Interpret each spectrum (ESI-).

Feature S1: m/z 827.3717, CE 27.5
    (827.3717,17.4) = C40H59O18- precursor
    (504.2904,9.4)
    (503.2868,62.6) = C25H43O10-
    (329.2334,23.9) = C18H33O5-
    (323.0774,17.2) = C15H15O8-
    (211.1341,10.0) = C12H19O3-
    (173.0456,100.0) = C7H9O5-
    (161.0246,31.8) = C9H5O3-
    (135.0456,8.5) = C8H7O2-
    (93.0347,38.8) = C6H5O-
Best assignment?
Ion C40H59O18-, likely [M-H]- of C40H60O18; structure open. Estimated probability 0.96.

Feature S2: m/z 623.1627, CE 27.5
    (623.1626,5.1) = C28H31O16- precursor
    (300.0593,5.6)
    (299.0562,100.0) = C16H11O6-
    (285.0364,5.0)
    (284.0328,86.5) = C15H8O6-•
    (256.0380,2.4)
    (225.1136,2.2)
    (207.1027,3.3)
    (191.0562,5.2) = C7H11O6-
    (93.0347,2.0)
What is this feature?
Ion C28H31O16-, likely [M-H]- of C28H32O16; structure open. Class: Flavonoids. Estimated probability 0.97.

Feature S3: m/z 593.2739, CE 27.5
    (593.2739,87.0) = C27H46O12P- precursor
    (315.0489,14.8) = C9H16O10P-
    (278.2206,2.9)
    (277.2174,44.6) = C18H29O2-
    (241.0123,25.5) = C6H10O8P-
    (223.0014,10.2) = C6H8O7P-
    (171.0064,3.0)
    (152.9961,100.0) = C3H6O5P-
    (96.9698,11.5) = H2O4P-
    (78.9591,65.3) = O3P-
Which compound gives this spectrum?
Level 3: LPI 18:3 | C27H47O12P | [M-H]-. Double-bond position and branching are not determined.

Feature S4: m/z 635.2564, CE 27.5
    (549.2567,32.7) = C25H41O13- (loss of C3H2O3)
    (531.2450,48.7) = C25H39O12-
    (413.1603,45.1)
    (250.1001,59.2) = C17H14O2-•
    (173.0457,43.3) = C7H9O5-
    (135.0456,27.0) = C8H7O2-
    (113.0246,27.8) = C5H5O3-
    (89.0246,34.2) = C3H5O3-
    (71.0139,38.9) = C3H3O2-
    (59.0139,100.0) = C2H3O2-
Identity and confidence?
The ion is C28H43O16-. Estimated probability 0.98.

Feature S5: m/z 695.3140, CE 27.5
    (652.3269,18.6)
    (651.3237,100.0) = C30H51O15- (loss of CO2)
    (489.2708,7.9) = C24H41O10-
    (447.2602,9.6) = C22H39O9-
    (113.0247,5.2) = C5H5O3-
    (101.0246,10.6) = C4H5O3-
    (89.0246,7.6) = C3H5O3-
    (85.0296,6.0) = C4H5O2-
    (71.0139,17.3) = C3H3O2-
    (59.0139,35.3) = C2H3O2-
Which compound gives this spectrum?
Ion C31H51O17-, likely [M-H]- of C31H52O17; structure open. Estimated probability 0.80.

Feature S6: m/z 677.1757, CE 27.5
    (677.1758,36.5) = C28H37O17S- precursor
    (305.0341,6.3) = C11H13O8S-
    (191.0561,3.4)
    (101.0246,4.7) = C4H5O3-
    (96.9602,100.0) = HO4S-
    (95.9524,13.7)
    (89.0245,5.7) = C3H5O3-
    (79.9574,7.9)
    (71.0139,9.5) = C3H3O2-
    (59.0138,14.8) = C2H3O2-
What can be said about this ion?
Ion C28H37O17S-, likely [M-H]- of C28H38O17S; structure open. Estimated probability 0.99.

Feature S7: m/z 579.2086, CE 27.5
    (327.1240,100.0) = C19H19O5-
    (195.0665,34.6) = C10H11O4-
    (191.0564,20.6) = C7H11O6-
    (165.0559,73.7) = C9H9O3-
    (150.0325,73.4) = C8H6O3-•
    (149.0247,51.4) = C8H5O3-
    (101.0245,26.5) = C4H5O3-
    (73.0295,27.6) = C3H5O2-
    (71.0139,20.9) = C3H3O2-
    (59.0139,70.7) = C2H3O2-
Best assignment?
Ion C28H35O13-, likely [M-H]- of C28H36O13; structure open. Estimated probability 0.99.

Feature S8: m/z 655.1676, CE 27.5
    (655.1682,13.7) = C32H31O15- precursor
    (447.0919,27.0)
    (446.0857,98.8) = C21H18O11-•
    (445.0781,6.4) = C21H17O11-
    (313.0358,5.6) = C16H9O7-
    (285.0405,56.3) = C15H9O6-
    (284.0322,39.2)
    (283.0251,91.9)
    (256.0354,11.1)
    (255.0301,100.0)
Annotation?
Ion C32H31O15-, likely [M-H]- of C32H32O15; structure open. Estimated probability 0.99.

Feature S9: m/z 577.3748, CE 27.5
    (577.3748,100.0) = C33H53O8- precursor
    (315.1453,24.0) = C15H23O7-
    (297.1343,11.2) = C15H21O6-
    (279.2330,82.7) = C18H31O2-
    (241.1083,18.5) = C12H17O5-
    (197.1184,98.2) = C11H17O3-
    (179.1079,49.2) = C11H15O2-
    (161.0973,15.2) = C11H13O-
    (151.1130,7.5) = C10H15O-
    (69.0346,9.8) = C4H5O-
What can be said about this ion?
The ion is C33H53O8-. Estimated probability 0.97.

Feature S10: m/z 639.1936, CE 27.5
    (519.1508,35.5) = C25H27O12-
    (477.1404,45.2) = C23H25O11-
    (381.0977,5.0) = C21H17O7-
    (358.1017,8.6)
    (357.0981,100.0) = C19H17O7-
    (342.0750,5.2)
    (164.0116,6.8)
    (163.0038,4.9)
    (136.0168,7.0)
    (125.0246,7.3) = C6H5O3-
Identity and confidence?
Ion C29H35O16-, likely [M-H]- of C29H36O16; structure open. Estimated probability 0.99.
Possible structures for C29H36O16 [M-H]- (probability): 11% COc1ccc(C2CC(=O)c3c(cc(OC4OC(CO)C(O)C(O)C4O)c(C4OC(CO)C(O)C(O)C4O)c3O)O2)cc1OC (in silico); 89% none of these

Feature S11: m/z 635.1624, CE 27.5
    (635.1617,36.8) = C29H31O16- precursor
    (443.0984,42.5) = C22H19O10-
    (241.0871,11.4) = C15H13O3-
    (226.0638,10.3) = C14H10O3-•
    (191.0563,100.0) = C7H11O6-
    (179.0351,11.5) = C9H7O4-
    (161.0245,47.2) = C9H5O3-
    (135.0454,16.7) = C8H7O2-
    (93.0346,14.7) = C6H5O-
    (85.0296,12.1) = C4H5O2-
Identity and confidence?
The ion is C29H31O16-. Estimated probability 1.00.

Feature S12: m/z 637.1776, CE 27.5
    (517.1355,5.3) = C25H25O12-
    (476.1287,9.6)
    (475.1248,100.0) = C23H23O11-
    (281.0669,16.0) = C13H13O7-
    (193.0507,57.1) = C10H9O4-
    (178.0273,25.0) = C9H6O4-•
    (149.0609,14.7) = C9H9O2-
    (137.0246,38.4) = C7H5O3-
    (134.0376,36.9) = C8H6O2-•
    (93.0347,19.3) = C6H5O-
What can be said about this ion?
Ion C29H33O16-, likely [M-H]- of C29H34O16; structure open. Estimated probability 1.00.

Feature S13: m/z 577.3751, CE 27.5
    (577.3751,95.8) = C33H53O8- precursor
    (315.1453,27.1) = C15H23O7-
    (297.1343,13.1) = C15H21O6-
    (279.2331,94.3) = C18H31O2-
    (241.1082,17.0) = C12H17O5-
    (223.0979,7.4) = C12H15O4-
    (197.1185,100.0) = C11H17O3-
    (179.1079,41.9) = C11H15O2-
    (161.0972,13.6) = C11H13O-
    (69.0346,10.8) = C4H5O-
What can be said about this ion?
Ion C33H53O8-, likely [M-H]- of C33H54O8; structure open. Estimated probability 0.97.

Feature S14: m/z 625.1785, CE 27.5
    (464.1276,11.1)
    (463.1248,100.0) = C22H23O11-
    (373.0934,5.8) = C19H17O8-
    (343.0822,64.4) = C18H15O7-
    (328.0574,7.3)
    (209.1182,9.5) = C12H17O3-
    (193.0142,7.3) = C9H5O5-
    (191.0563,6.8) = C7H11O6-
    (135.0457,6.4) = C8H7O2-
    (125.0246,6.8) = C6H5O3-
Best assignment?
Ion C28H33O16-, likely [M-H]- of C28H34O16; structure open. Estimated probability 1.00.

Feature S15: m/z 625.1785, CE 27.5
    (464.1276,11.1)
    (463.1248,100.0) = C22H23O11-
    (373.0934,5.8) = C19H17O8-
    (343.0822,64.4) = C18H15O7-
    (328.0574,7.3)
    (209.1182,9.5) = C12H17O3-
    (193.0142,7.3) = C9H5O5-
    (191.0563,6.8) = C7H11O6-
    (135.0457,6.4) = C8H7O2-
    (125.0246,6.8) = C6H5O3-
Which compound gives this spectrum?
Ion C28H33O16-, likely [M-H]- of C28H34O16; structure open. Estimated probability 1.00.

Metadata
Species named by the depositors: Juncus setchuensis
MS platform: Q Exactive
Study: Reference metabolome of Juncus setchuensis, several tissues, redundant spectra removed
